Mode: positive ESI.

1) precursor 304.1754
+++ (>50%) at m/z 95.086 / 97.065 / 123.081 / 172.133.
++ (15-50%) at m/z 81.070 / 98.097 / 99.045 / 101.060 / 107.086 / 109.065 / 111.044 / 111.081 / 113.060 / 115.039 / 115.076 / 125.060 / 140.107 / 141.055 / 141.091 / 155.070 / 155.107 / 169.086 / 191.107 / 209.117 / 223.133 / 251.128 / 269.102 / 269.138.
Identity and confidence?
Composition C14H26NO6+; not identified further. (p = 0.99). It comes off at 4.8 min.
Peak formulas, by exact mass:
  m/z 251.128 C14H19O4+ (loss of 2 H2O + NH3)
  m/z 223.133 C13H19O3+ (loss of CH7NO3)
  m/z 209.117 C12H17O3+ (loss of C2H9NO3)
  m/z 191.107 C12H15O2+
  m/z 172.133 C9H18NO2+
  m/z 169.086 C9H13O3+
  m/z 155.107 C9H15O2+
  m/z 155.070 C8H11O3+
  m/z 141.091 C8H13O2+
  m/z 141.055 C7H9O3+
  m/z 140.107 C8H14NO+
  m/z 125.060 C7H9O2+
  m/z 115.076 C6H11O2+
  m/z 115.039 C5H7O3+
  m/z 113.060 C6H9O2+
  m/z 111.081 C7H11O+
  m/z 111.044 C6H7O2+
  m/z 109.065 C7H9O+
  m/z 107.086 C8H11+
  m/z 101.060 C5H9O2+
  m/z 99.045 C5H7O2+
  m/z 98.097 C6H12N+
  m/z 97.065 C6H9O+
  m/z 95.086 C7H11+
  m/z 81.070 C6H9+

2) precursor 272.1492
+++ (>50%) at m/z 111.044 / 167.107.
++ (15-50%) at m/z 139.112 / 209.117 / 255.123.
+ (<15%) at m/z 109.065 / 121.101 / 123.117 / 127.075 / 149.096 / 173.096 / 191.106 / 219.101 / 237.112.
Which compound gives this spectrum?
Ion C13H22NO5+, likely [M+NH4]+ of C13H18O5; structure open. (p = 0.98). It comes off at 4.8 min.
Peak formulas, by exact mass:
  m/z 255.123 C13H19O5+ (loss of NH3)
  m/z 237.112 C13H17O4+ (loss of H2O + NH3)
  m/z 219.101 C13H15O3+ (loss of 2 H2O + NH3)
  m/z 209.117 C12H17O3+ (loss of CH5NO2)
  m/z 191.106 C12H15O2+ (loss of CH7NO3)
  m/z 173.096 C12H13O+ (loss of CH9NO4)
  m/z 167.107 C10H15O2+
  m/z 149.096 C10H13O+
  m/z 139.112 C9H15O+
  m/z 127.075 C7H11O2+
  m/z 111.044 C6H7O2+
  m/z 109.065 C7H9O+

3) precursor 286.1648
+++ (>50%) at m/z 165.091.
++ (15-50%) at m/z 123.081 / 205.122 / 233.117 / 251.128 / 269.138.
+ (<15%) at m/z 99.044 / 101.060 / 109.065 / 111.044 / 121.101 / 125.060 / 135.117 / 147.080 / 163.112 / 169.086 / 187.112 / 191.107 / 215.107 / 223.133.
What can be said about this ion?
Ion C14H24NO5+, likely [M+NH4]+ of C14H20O5; structure open. (p = 0.99). It comes off at 4.8 min.
Peak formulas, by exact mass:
  m/z 251.128 C14H19O4+ (loss of H2O + NH3)
  m/z 233.117 C14H17O3+ (loss of 2 H2O + NH3)
  m/z 223.133 C13H19O3+ (loss of CH5NO2)
  m/z 215.107 C14H15O2+ (loss of H9NO3)
  m/z 205.122 C13H17O2+ (loss of CH7NO3)
  m/z 191.107 C12H15O2+ (loss of C2H9NO3)
  m/z 187.112 C13H15O+ (loss of CH9NO4)
  m/z 169.086 C9H13O3+
  m/z 165.091 C10H13O2+
  m/z 163.112 C11H15O+
  m/z 147.080 C10H11O+
  m/z 125.060 C7H9O2+
  m/z 111.044 C6H7O2+
  m/z 109.065 C7H9O+
  m/z 101.060 C5H9O2+
  m/z 99.044 C5H7O2+

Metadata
Source given for the study: environmental samples
MS platform: Q Exactive
Preparation in this study: Seawater dissolved organic matter extracted by solid-phase extraction on PPL cartridges; analysed by LC-MS on a Q Exactive.
Material: seawater dissolved organic matter
Setting: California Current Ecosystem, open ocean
Extract: solid-phase extraction, PPL cartridge
Study: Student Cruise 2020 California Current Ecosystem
